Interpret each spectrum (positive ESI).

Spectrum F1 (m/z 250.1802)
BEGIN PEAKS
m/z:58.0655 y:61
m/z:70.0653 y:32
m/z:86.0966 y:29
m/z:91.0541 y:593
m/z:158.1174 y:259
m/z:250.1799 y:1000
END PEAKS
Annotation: C15H24NO2+; most likely C15H24NO2 as [M]+. No structure assigned. Class: Benzene and substituted derivatives. (p = 0.91). Observed at 137 s.
Structure candidates for C15H24NO2 [M]+, most likely first: C[N+](C)(CCCCCC(=O)O)Cc1ccccc1 (in silico) 0.23 | something else 0.77
Fragment ions: 250.1799: C15H24NO2+ (precursor) | 158.1174: C8H16NO2+ (loss of C7H8) | 91.0541: C7H7+ | 86.0966: C5H12N+ | 70.0653: C4H8N+ | 58.0655: C3H8N+

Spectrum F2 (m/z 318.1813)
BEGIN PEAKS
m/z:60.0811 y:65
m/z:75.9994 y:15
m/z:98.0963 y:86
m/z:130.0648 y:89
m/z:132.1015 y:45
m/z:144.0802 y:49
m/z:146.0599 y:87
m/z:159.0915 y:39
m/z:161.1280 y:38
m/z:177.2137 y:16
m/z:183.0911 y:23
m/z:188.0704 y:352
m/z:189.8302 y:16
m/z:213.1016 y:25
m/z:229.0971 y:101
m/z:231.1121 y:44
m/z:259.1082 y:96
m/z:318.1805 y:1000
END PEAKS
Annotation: C17H24N3O3+; most likely C17H24N3O3 as [M]+. No structure assigned. Class: Carboxylic acids and derivatives. (p = 0.95). Observed at 138 s.
Structure candidates for C17H24N3O3 [M]+, most likely first: C[N+](C)(C)CCC(=O)NC(Cc1c[nH]c2ccccc12)C(=O)O (in silico) 0.24 | something else 0.76
Fragment ions: 318.1805: C17H24N3O3+ (precursor) | 259.1082: C14H15N2O3+ (loss of C3H9N) | 231.1121: C13H15N2O2+ (loss of C4H9NO) | 229.0971: C13H13N2O2+ (loss of C4H11NO) | 213.1016: C13H13N2O+ | 188.0704: C11H10NO2+ | 183.0911: C12H11N2+ | 161.1280: C7H17N2O2+ | 159.0915: C10H11N2+ | 146.0599: C9H8NO+ | 144.0802: C10H10N+ | 132.1015: C6H14NO2+ | 130.0648: C9H8N+ | 98.0963: C6H12N+ | 60.0811: C3H10N+

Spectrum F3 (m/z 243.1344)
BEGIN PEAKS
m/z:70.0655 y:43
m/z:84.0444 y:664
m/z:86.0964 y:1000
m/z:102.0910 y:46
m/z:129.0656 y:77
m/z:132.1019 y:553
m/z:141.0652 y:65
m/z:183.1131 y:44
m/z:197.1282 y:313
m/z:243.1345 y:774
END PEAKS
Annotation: The ion is C11H19N2O4+. Class: Carboxylic acids and derivatives. (p = 1.00). Observed at 140 s.
Fragment ions: 243.1345: C11H19N2O4+ (precursor) | 197.1282: C10H17N2O2+ (loss of CH2O2) | 183.1131: C9H15N2O2+ (loss of C2H4O2) | 141.0652: C6H9N2O2+ | 132.1019: C6H14NO2+ | 129.0656: C5H9N2O2+ | 102.0910: C5H12NO+ | 86.0964: C5H12N+ | 84.0444: C4H6NO+ | 70.0655: C4H8N+

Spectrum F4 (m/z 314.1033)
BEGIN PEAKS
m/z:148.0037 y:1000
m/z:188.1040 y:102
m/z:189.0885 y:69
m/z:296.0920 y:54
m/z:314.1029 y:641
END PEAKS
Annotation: C12H21NNaO5S+; most likely C12H21NO5S as [M+Na]+. No structure assigned. (p = 0.97). Observed at 141 s.
Fragment ions: 314.1029: C12H21NNaO5S+ (precursor) | 296.0920: C12H19NNaO4S+ (loss of H2O) | 189.0885: C10H14NaO2+ | 188.1040: C10H15NNaO+

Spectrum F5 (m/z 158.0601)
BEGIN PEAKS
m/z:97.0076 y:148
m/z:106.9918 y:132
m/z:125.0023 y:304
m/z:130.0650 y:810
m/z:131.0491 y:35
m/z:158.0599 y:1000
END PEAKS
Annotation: The ion is C10H8NO+. Class: Indoles and derivatives. (p = 0.99). Observed at 142 s.
Fragment ions: 158.0599: C10H8NO+ (precursor) | 131.0491: C9H7O+ (loss of HCN) | 130.0650: C9H8N+ (loss of CO)

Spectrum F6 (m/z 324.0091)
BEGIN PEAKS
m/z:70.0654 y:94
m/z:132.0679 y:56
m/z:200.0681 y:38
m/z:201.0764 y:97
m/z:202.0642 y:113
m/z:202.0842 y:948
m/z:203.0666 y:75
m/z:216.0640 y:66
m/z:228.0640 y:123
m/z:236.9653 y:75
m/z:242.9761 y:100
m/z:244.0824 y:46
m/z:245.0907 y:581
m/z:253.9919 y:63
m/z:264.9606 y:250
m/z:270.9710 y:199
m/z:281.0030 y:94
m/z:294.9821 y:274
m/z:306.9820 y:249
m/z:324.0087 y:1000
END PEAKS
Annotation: C11H11BrN5O2+; most likely C11H10BrN5O2 as [M+H]+. No structure assigned. Class: Pyrroloazepines. (p = 0.99). Observed at 143 s.
Structure candidates for C11H10BrN5O2 [M+H]+, most likely first: 10Z-Hymenialdisine, NC1=NC(=O)C(=C2CCNC(=O)c3[nH]c(Br)cc32)N1 0.30 | Nc1nc(O)c(C2=CCNC(=O)c3[nH]cc(Br)c32)[nH]1 0.19 | something else 0.51
Fragment ions: 324.0087: C11H11BrN5O2+ (precursor) | 306.9820: C11H8BrN4O2+ (loss of NH3) | 294.9821: C10H8BrN4O2+ (loss of CH3N) | 281.0030: C10H10BrN4O+ (loss of HNCO) | 264.9606: C10H6BrN2O2+ (loss of CH5N3) | 253.9919: C9H9BrN3O+ (loss of C2H2N2O) | 245.0907: C11H11N5O2+• | 244.0824: C11H10N5O2+ (loss of HBr) | 242.9761: C8H8BrN2O2+ (loss of C3H3N3) | 236.9653: C9H6BrN2O+ (loss of C2H5N3O) | 228.0640: C11H8N4O2+• | 202.0842: C10H10N4O+• | 201.0764: C10H9N4O+ | 70.0654: C4H8N+

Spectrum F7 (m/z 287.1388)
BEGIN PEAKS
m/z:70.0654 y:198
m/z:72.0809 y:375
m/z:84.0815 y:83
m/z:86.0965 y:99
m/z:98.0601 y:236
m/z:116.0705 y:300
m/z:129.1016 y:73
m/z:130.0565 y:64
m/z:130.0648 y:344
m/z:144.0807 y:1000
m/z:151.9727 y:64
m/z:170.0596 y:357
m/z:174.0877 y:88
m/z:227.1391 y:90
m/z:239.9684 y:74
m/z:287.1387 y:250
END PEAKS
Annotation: The ion is C16H19N2O3+. Class: Carboxylic acids and derivatives. (p = 0.99). Observed at 145 s.
Fragment ions: 287.1387: C16H19N2O3+ (precursor) | 170.0596: C11H8NO+ | 144.0807: C10H10N+ | 130.0648: C9H8N+ | 129.1016: C6H13N2O+ | 116.0705: C5H10NO2+ | 98.0601: C5H8NO+ | 86.0965: C5H12N+ | 84.0815: C5H10N+ | 72.0809: C4H10N+ | 70.0654: C4H8N+

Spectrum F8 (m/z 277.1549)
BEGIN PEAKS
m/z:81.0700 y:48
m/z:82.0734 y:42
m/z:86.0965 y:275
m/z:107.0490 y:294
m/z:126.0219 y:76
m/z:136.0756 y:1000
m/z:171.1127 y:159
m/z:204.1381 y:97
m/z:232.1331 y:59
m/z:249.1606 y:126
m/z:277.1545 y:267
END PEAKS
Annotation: [M+H]+ of C15H20N2O3. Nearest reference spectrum Cyclo(Tyr-Leu), CC(C)CC1NC(=O)C(Cc2ccc(O)cc2)NC1=O; the fit is partial, so an isomer is as likely. Class: Organic acids and derivatives / Carboxylic acids and derivatives. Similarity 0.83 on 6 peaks. Observed at 146 s.
Fragment ions: 277.1545: C15H21N2O3+ (precursor) | 249.1606: C14H21N2O2+ (loss of CO) | 232.1331: C14H18NO2+ (loss of CH3NO) | 171.1127: C8H15N2O2+ | 136.0756: C8H10NO+ | 107.0490: C7H7O+ | 86.0965: C5H12N+

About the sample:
Source given for the study: environmental samples
Instrument: Q Exactive
Preparation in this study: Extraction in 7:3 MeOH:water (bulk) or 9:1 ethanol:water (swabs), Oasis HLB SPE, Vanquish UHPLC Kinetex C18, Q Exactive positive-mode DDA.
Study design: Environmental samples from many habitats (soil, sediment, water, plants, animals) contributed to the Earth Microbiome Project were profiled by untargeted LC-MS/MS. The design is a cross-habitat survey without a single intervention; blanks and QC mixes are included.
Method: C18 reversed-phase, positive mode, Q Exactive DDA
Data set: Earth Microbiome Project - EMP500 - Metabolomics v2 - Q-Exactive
